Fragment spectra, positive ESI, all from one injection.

{"spectrum_id": "S1", "selected_ion_mz": 116.0702, "z": "1+", "mz_values": [70.065,43.017,43.054,41.038,43.041,53.038,68.049,58.065], "intensity_values": [100.0,16.8,12.3,10.9,7.2,5.0,4.8,4.5], "ion": ["C4H8N+ pyrrolinium (proline/pyrrolidine immonium)","","C3H7+ (loss of C2H3NO2)","C3H5+ (loss of C2H5NO2)","","C4H5+ (loss of CH5NO2)","C4H6N+ (loss of CH4O2)",""]}
[M+H]+, C5H9NO2, O=C(O)C1CCCN1, Proline [level 2]. (Organic acids and derivatives > Carboxylic acids and derivatives). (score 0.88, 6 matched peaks). Retention 0.6 min.

{"spectrum_id": "S2", "selected_ion_mz": 132.1016, "z": "1+", "mz_values": [44.049,86.096,69.070,41.037,43.054,43.018,56.049,114.091,45.032,70.028,84.044,42.033,57.057,59.049,58.064], "intensity_values": [100.0,82.1,60.5,29.2,26.6,8.9,7.0,6.1,5.7,5.7,5.4,5.2,4.5,3.9,3.3], "ion": ["C2H6N+ (loss of C4H8O2)","C5H12N+ (loss of CH2O2)","C5H9+ (loss of CH5NO2)","C3H5+ (loss of C3H9NO2)","","","C3H6N+ (loss of C3H8O2)","","C2H5O+ (loss of C4H9NO)","","","C2H4N+ (loss of C4H10O2)","","","C3H8N+ (loss of C3H6O2)"]}
Level 3: C6H13NO2 | [M+H]+ | Isoleucine or isomer | CCC(C)C(N)C(=O)O Ambiguous: Leucine (CC(C)CC(N)C(=O)O) fits too. (Organic acids and derivatives / Carboxylic acids and derivatives). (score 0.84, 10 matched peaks). Retention 0.6 min.

{"spectrum_id": "S3", "selected_ion_mz": 116.0702, "z": "1+", "mz_values": [70.065,43.054,68.049,43.017,41.038,53.038,44.049,43.039,42.033,58.065], "intensity_values": [100.0,19.2,14.2,14.0,12.4,8.9,7.4,5.7,4.7,4.0], "ion": ["C4H8N+ pyrrolinium (proline/pyrrolidine immonium)","C3H7+ (loss of C2H3NO2)","C4H6N+ (loss of CH4O2)","","C3H5+ (loss of C2H5NO2)","C4H5+ (loss of CH5NO2)","C2H6N+ (loss of C3H4O2)","","C2H4N+ (loss of C3H6O2)",""]}
C5H9NO2, seen as [M+H]+. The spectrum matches Proline, O=C(O)C1CCCN1 (MSI level 2). (Carboxylic acids and derivatives). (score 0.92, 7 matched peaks). Retention 0.6 min.

{"spectrum_id": "S4", "selected_ion_mz": 147.0762, "z": "1+", "mz_values": [84.044,130.050,147.076,56.049,101.072,84.079], "intensity_values": [100.0,60.7,18.3,4.4,4.1,4.0], "ion": ["C4H6NO+ (loss of CH5NO2)","C5H8NO3+ (loss of NH3)","C5H11N2O3+ precursor","C3H6N+ (loss of C2H5NO3)","C4H9N2O+ (loss of CH2O2)",""]}
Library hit: Glutamine; C5H10N2O3; [M+H]+; N=C(O)CCC(N)C(=O)O. Class: Organic acids and derivatives / Carboxylic acids and derivatives. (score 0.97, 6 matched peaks). Retention 0.6 min.

{"spectrum_id": "S5", "selected_ion_mz": 205.0967, "z": "1+", "mz_values": [118.065,115.054,91.054,117.057,143.073,130.064,142.065,132.081,77.038,116.061,90.046,127.054,103.053,105.070,65.038,128.048,116.049,128.060,89.038,140.048,118.107,78.033], "intensity_values": [100.0,87.0,85.0,60.1,47.6,32.9,24.3,17.1,14.1,11.6,9.3,9.2,7.0,6.9,6.8,6.8,6.3,6.0,5.8,4.8,4.1,3.6], "ion": ["C8H8N+ (loss of C3H5NO2)","C9H7+ (loss of C2H6N2O2)","C7H7+","C8H7N+•","C10H9N+•","C9H8N+ indolylmethyl (quinolinium)","C10H8N+ (loss of CH5NO2)","C9H10N+ (loss of C2H3NO2)","C6H5+ phenyl","C9H8+•","","C10H7+ (loss of CH6N2O2)","C8H7+","C8H9+","C5H5+","","","","C7H5+","","",""]}
[M+H]+, C11H12N2O2, NC(Cc1c[nH]c2ccccc12)C(=O)O, Tryptophan [level 2] Isomers are not excluded. Belongs to Organoheterocyclic compounds > Indoles and derivatives. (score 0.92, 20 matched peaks). Retention 0.7 min.

{"spectrum_id": "S6", "selected_ion_mz": 205.0967, "z": "1+", "mz_values": [146.060,118.065,144.081,132.081,188.070,170.059,159.092,130.065,142.065,143.073,115.054,91.054,117.070,160.075], "intensity_values": [100.0,60.1,25.4,14.7,14.3,12.2,9.2,8.1,8.1,7.6,5.9,4.2,4.0,3.2], "ion": ["C9H8NO+ (loss of C2H5NO)","C8H8N+ (loss of C3H5NO2)","C10H10N+ (loss of CH3NO2)","C9H10N+ (loss of C2H3NO2)","C11H10NO2+ (loss of NH3)","C11H8NO+ (loss of H2O + NH3)","C10H11N2+ tryptophan immonium","C9H8N+ indolylmethyl (quinolinium)","C10H8N+ (loss of CH5NO2)","","C9H7+ (loss of C2H6N2O2)","C7H7+","C9H9+ (loss of C2H4N2O2)","C10H10NO+ (loss of CH3NO)"]}
Putatively Tryptophan (C11H12N2O2, [M+H]+): NC(Cc1c[nH]c2ccccc12)C(=O)O. Compound class: Organoheterocyclic compounds > Indoles and derivatives. Retention 0.7 min.

{"spectrum_id": "S7", "selected_ion_mz": 116.0702, "z": "1+", "mz_values": [70.065,43.054,53.038,68.049,43.017,58.065,41.039,70.097,44.049,43.044,56.963], "intensity_values": [100.0,10.8,10.7,7.7,7.1,5.2,5.0,4.5,4.2,4.2,3.9], "ion": ["C4H8N+ pyrrolinium (proline/pyrrolidine immonium)","C3H7+ (loss of C2H3NO2)","C4H5+ (loss of CH5NO2)","C4H6N+ (loss of CH4O2)","","","C3H5+ (loss of C2H5NO2)","","C2H6N+ (loss of C3H4O2)","",""]}
Neutral formula C5H9NO2 ([M+H]+); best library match Proline, SMILES O=C(O)C1CCCN1. Class: Organic acids and derivatives / Carboxylic acids and derivatives. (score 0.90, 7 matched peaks). Retention 0.7 min.

{"spectrum_id": "S8", "selected_ion_mz": 147.0762, "z": "1+", "mz_values": [84.044,41.038,56.049,147.080,84.081,130.050,91.055], "intensity_values": [100.0,18.3,13.5,6.1,6.0,5.9,3.4], "ion": ["C4H6NO+ (loss of CH5NO2)","C3H5+","C3H6N+ (loss of C2H5NO3)","","","C5H8NO3+ (loss of NH3)",""]}
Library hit: Glutamine; C5H10N2O3; [M+H]+; N=C(O)CCC(N)C(=O)O. A positional isomer or stereoisomer could give the same spectrum. (Organic acids and derivatives / Carboxylic acids and derivatives). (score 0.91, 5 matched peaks). Retention 0.7 min.

{"spectrum_id": "S9", "selected_ion_mz": 230.1750, "z": "1+", "mz_values": [172.134,126.128,86.096,43.018,58.064,69.070,132.103,87.055,83.015,158.084,142.034,131.071,138.091,132.079,173.091], "intensity_values": [100.0,78.8,56.7,27.6,14.5,14.1,9.8,4.2,4.1,4.1,3.9,3.6,3.5,3.2,3.1], "ion": ["C9H18NO2+ (loss of C3H6O)","C8H16N+","C5H12N+","C2H3O+","C3H8N+","C5H9+","","","","","","","","",""]}
C12H24NO3+; most likely C12H23NO3 as [M+H]+. No structure assigned. Class: Carboxylic acids and derivatives. Retention 0.7 min.
Candidates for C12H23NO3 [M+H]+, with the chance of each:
- 4-methyl-2-[(2-methyl-4-oxopentan-2-yl)amino]pentanoic acid, CC(=O)CC(C)(C)NC(CC(C)C)C(=O)O: 0.08
- CCC(C)C(NC(C)(C)CC(C)=O)C(=O)O (in silico): 0.05
- none of these: 0.87

{"spectrum_id": "S10", "selected_ion_mz": 210.1849, "z": "1+", "mz_values": [73.064,210.185,138.127,164.145,73.097], "intensity_values": [100.0,55.7,46.4,3.6,3.4], "ion": ["C4H9O+","C13H24NO+ precursor","C9H16N+ (loss of C4H8O)","",""]}
Ion formula C13H24NO+; adduct and structure open. Retention 0.8 min.

{"spectrum_id": "S11", "selected_ion_mz": 210.1849, "z": "1+", "mz_values": [73.064,138.127,121.101,43.054,112.075,73.106,55.054], "intensity_values": [100.0,21.8,11.9,6.7,5.0,3.4,3.2], "ion": ["C4H9O+","C9H16N+ (loss of C4H8O)","C9H13+ (loss of C4H11NO)","C3H7+","C6H10NO+ (loss of C7H14)","",""]}
Ion formula C13H24NO+; adduct and structure open. Retention 0.8 min.

{"spectrum_id": "S12", "selected_ion_mz": 210.1849, "z": "1+", "mz_values": [73.065,43.054,43.018,55.053,106.078,121.009,45.033,93.056,119.018], "intensity_values": [100.0,17.6,11.2,6.9,4.2,4.1,4.0,3.5,3.2], "ion": ["C4H9O+","C3H7+","C2H3O+","","","","","",""]}
Ion formula C13H24NO+; adduct and structure open. Retention 0.8 min.

{"spectrum_id": "S13", "selected_ion_mz": 116.0702, "z": "1+", "mz_values": [70.065,116.070,58.065,43.017], "intensity_values": [100.0,37.7,17.5,9.7], "ion": ["C4H8N+ (loss of CH2O2)","C5H10NO2+ precursor","C3H8N+ (loss of C2H2O2)","C2H3O+ (loss of C3H7NO)"]}
Ion formula C5H10NO2+; adduct and structure open. Class: Carboxylic acids and derivatives. May be an in-source fragment. Retention 0.8 min.

{"spectrum_id": "S14", "selected_ion_mz": 261.1234, "z": "1+", "mz_values": [158.060,261.123,116.070,215.118,175.086,160.077,84.080,130.065,132.044,132.082,176.069,128.070,70.065,134.061,146.062,99.045,186.054,143.084,142.065,98.058,128.049,84.044], "intensity_values": [100.0,81.8,65.5,36.4,31.2,23.4,21.9,20.6,15.7,11.6,10.7,10.4,9.3,5.5,5.4,5.2,5.1,5.0,4.8,4.6,4.5,4.3], "ion": ["C10H8NO+","C14H17N2O3+ precursor","C5H10NO2+","C13H15N2O+ (loss of CH2O2)","C10H11N2O+ (loss of C4H6O2)","","C5H10N+","C9H8N+","C8H6NO+","","","C6H10NO2+","C4H8N+","","","","C11H8NO2+ (loss of C3H9NO)","","C10H8N+","","C9H6N+","C4H6NO+"]}
C14H17N2O3+; most likely C14H16N2O3 as [M+H]+. No structure assigned. Class: Carboxylic acids and derivatives. Retention 0.8 min.
Candidates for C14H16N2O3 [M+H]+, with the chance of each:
- CC1(C)NC(C(=O)O)CC12C(O)=Nc1ccccc12 (in silico): 0.13
- CCC1NC(C(=O)O)CC12C(=O)Nc1ccccc12 (in silico): 0.05
- none of these: 0.82

{"spectrum_id": "S15", "selected_ion_mz": 261.1234, "z": "1+", "mz_values": [130.065,132.044,70.065,158.060,82.065,128.049,43.054,42.033,84.081,58.064,115.053,157.076,56.965,146.060,132.079,117.057,134.061,131.069,84.044,110.060,140.047,43.017], "intensity_values": [100.0,42.7,39.4,34.1,13.9,13.2,8.8,8.4,7.8,7.2,6.8,5.8,5.4,5.1,4.9,4.8,3.9,3.8,3.8,3.6,3.6,3.5], "ion": ["C9H8N+","C8H6NO+","C4H8N+","C10H8NO+","C5H8N+","C9H6N+","C3H7+","C2H4N+","C5H10N+","","C9H7+","C10H9N2+","","C9H8NO+","","","","","","","",""]}
C14H17N2O3+; most likely C14H16N2O3 as [M+H]+. No structure assigned. Retention 0.8 min.

{"spectrum_id": "S16", "selected_ion_mz": 210.1849, "z": "1+", "mz_values": [73.065,43.017,43.053,77.039,60.051,56.057,96.079,73.097,102.044,45.033,57.032,91.053,62.981,82.066,125.962,65.037], "intensity_values": [100.0,25.2,10.9,8.8,6.2,6.2,6.2,6.1,6.1,5.8,5.2,4.9,4.3,3.8,3.5,3.2], "ion": ["C4H9O+","C2H3O+","C3H7+","C6H5+","","","","","","C2H5O+","C3H5O+","C7H7+","","","",""]}
Ion formula C13H24NO+; adduct and structure open. Retention 0.9 min.

{"spectrum_id": "S17", "selected_ion_mz": 261.1234, "z": "1+", "mz_values": [130.065,132.044,158.060,70.064,82.064,115.054,132.080,43.054,146.060,103.054,142.064,58.065,116.070,42.033,120.080,84.081,128.049,72.080,91.054,157.074,46.028,116.050], "intensity_values": [100.0,55.8,40.6,28.1,11.2,10.8,10.4,10.3,9.1,8.2,7.4,7.2,6.8,6.6,6.2,5.8,5.7,5.2,4.7,4.6,4.6,4.1], "ion": ["C9H8N+","C8H6NO+","C10H8NO+","C4H8N+","C5H8N+","C9H7+","C9H10N+","C3H7+","C9H8NO+","C8H7+","C10H8N+","C3H8N+","C5H10NO2+","","C8H10N+","C5H10N+","C9H6N+","","C7H7+","","CH4NO+","C8H6N+"]}
C14H17N2O3+; most likely C14H16N2O3 as [M+H]+. No structure assigned. Retention 0.9 min.

{"spectrum_id": "S18", "selected_ion_mz": 261.1234, "z": "1+", "mz_values": [158.060,116.070,261.124,215.118,175.086,130.066,58.065,157.075,84.080,160.075,128.071,98.060,70.065,186.054,146.060,132.047,204.066,82.064,110.059,72.080,116.101,132.080], "intensity_values": [100.0,75.7,57.7,45.9,40.0,35.3,22.4,17.5,16.3,14.6,11.4,11.1,11.0,9.7,9.7,7.5,7.3,6.6,4.4,3.8,3.8,3.5], "ion": ["C10H8NO+","C5H10NO2+","C14H17N2O3+ precursor","C13H15N2O+ (loss of CH2O2)","C10H11N2O+ (loss of C4H6O2)","","C3H8N+","","","C10H10NO+","","C5H8NO+","C4H8N+","C11H8NO2+ (loss of C3H9NO)","C9H8NO+","","","C5H8N+","","","",""]}
Ion formula C14H17N2O3+; adduct and structure open. Class: Carboxylic acids and derivatives. Retention 0.9 min.

{"spectrum_id": "S19", "selected_ion_mz": 261.1234, "z": "1+", "mz_values": [130.065,132.044,158.061,70.065,104.048,98.060,128.050,84.081,77.038,58.064,43.053,82.065,146.060,103.054,157.077,42.034,132.080,131.069,118.064,51.023,106.065,115.054], "intensity_values": [100.0,59.3,46.7,43.5,12.8,11.3,11.1,10.7,10.4,10.0,9.9,9.7,9.5,8.9,8.6,7.5,6.3,6.1,5.8,5.4,3.7,3.2], "ion": ["C9H8N+","C8H6NO+","C10H8NO+","C4H8N+","","C5H8NO+","C9H6N+","C5H10N+","C6H5+","C3H8N+","C3H7+","C5H8N+","C9H8NO+","C8H7+","","C2H4N+","C9H10N+","","C8H8N+","C4H3+","",""]}
C14H17N2O3+; most likely C14H16N2O3 as [M+H]+. No structure assigned. Retention 0.9 min.

{"spectrum_id": "S20", "selected_ion_mz": 116.0702, "z": "1+", "mz_values": [70.065,116.071,58.065,43.017], "intensity_values": [100.0,26.1,11.7,3.9], "ion": ["C4H8N+ (loss of CH2O2)","C5H10NO2+ precursor","C3H8N+ (loss of C2H2O2)",""]}
Ion formula C5H10NO2+; adduct and structure open. Class: Carboxylic acids and derivatives. May be an in-source fragment. Retention 0.9 min.

{"spectrum_id": "S21", "selected_ion_mz": 116.0702, "z": "1+", "mz_values": [70.065,43.017,43.054,68.049,41.038,44.049,62.001,70.097,72.937], "intensity_values": [100.0,28.5,15.3,13.7,7.0,6.2,4.5,3.5,3.1], "ion": ["C4H8N+ pyrrolinium (proline/pyrrolidine immonium)","","C3H7+ (loss of C2H3NO2)","C4H6N+ (loss of CH4O2)","C3H5+ (loss of C2H5NO2)","C2H6N+ (loss of C3H4O2)","","",""]}
[M+H]+ of Proline (C5H9NO2); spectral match. C1CCC(C(=O)O)N1. Class: Organic acids and derivatives > Carboxylic acids and derivatives. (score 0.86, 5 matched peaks) May be an in-source fragment of S18. Retention 0.9 min.

{"spectrum_id": "S22", "selected_ion_mz": 163.0389, "z": "1+", "mz_values": [89.038,63.022,55.018,89.075,89.087], "intensity_values": [100.0,69.1,6.8,5.4,4.3], "ion": ["C7H5+ (loss of C2H2O3)","C5H3+","C3H3O+","",""]}
Ion formula C9H7O3+; adduct and structure open. Retention 0.9 min.

{"spectrum_id": "S23", "selected_ion_mz": 355.1026, "z": "1+", "mz_values": [163.039,135.044,145.028,117.033,89.038,107.049,136.047,83.049,79.054,67.053,135.103], "intensity_values": [100.0,87.3,73.3,66.7,47.9,16.0,6.7,6.1,5.9,3.5,3.4], "ion": ["C9H7O3+","C8H7O2+","C9H5O2+","C8H5O+","C7H5+","C7H7O+","","C5H7O+","C6H7+","C5H7+",""]}
Putatively Chlorogenic Acid (C16H18O9, [M+H]+): O=C(C=Cc1ccc(O)c(O)c1)OC1CC(O)(C(=O)O)CC(O)C1O Ambiguous: Cryptochlorogenic acid (O=C(C=Cc1ccc(O)c(O)c1)OC1C(O)CC(O)(C(=O)O)CC1O) fits too. Class: Organooxygen compounds. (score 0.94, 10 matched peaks). Retention 0.9 min.

{"spectrum_id": "S24", "selected_ion_mz": 163.0389, "z": "1+", "mz_values": [89.038,63.022,51.022,77.038,53.038,131.047], "intensity_values": [100.0,77.1,33.3,31.3,13.7,6.8], "ion": ["C7H5+ (loss of C2H2O3)","C5H3+","C4H3+","C6H5+ (loss of C3H2O3)","",""]}
Ion formula C9H7O3+; adduct and structure open. Retention 0.9 min.

{"spectrum_id": "S25", "selected_ion_mz": 163.0389, "z": "1+", "mz_values": [89.039,63.023,77.038,51.022,135.043,105.056,101.038,89.085], "intensity_values": [100.0,79.6,32.6,30.4,7.8,5.4,3.8,3.7], "ion": ["C7H5+ (loss of C2H2O3)","C5H3+","C6H5+ (loss of C3H2O3)","C4H3+","","","",""]}
Ion formula C9H7O3+; adduct and structure open. Retention 1.0 min.

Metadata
Organism: Thapsia garganica
Preparation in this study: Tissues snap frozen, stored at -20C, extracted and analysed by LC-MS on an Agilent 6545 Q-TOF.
Data set: Thapsia Chemical Defense
Repository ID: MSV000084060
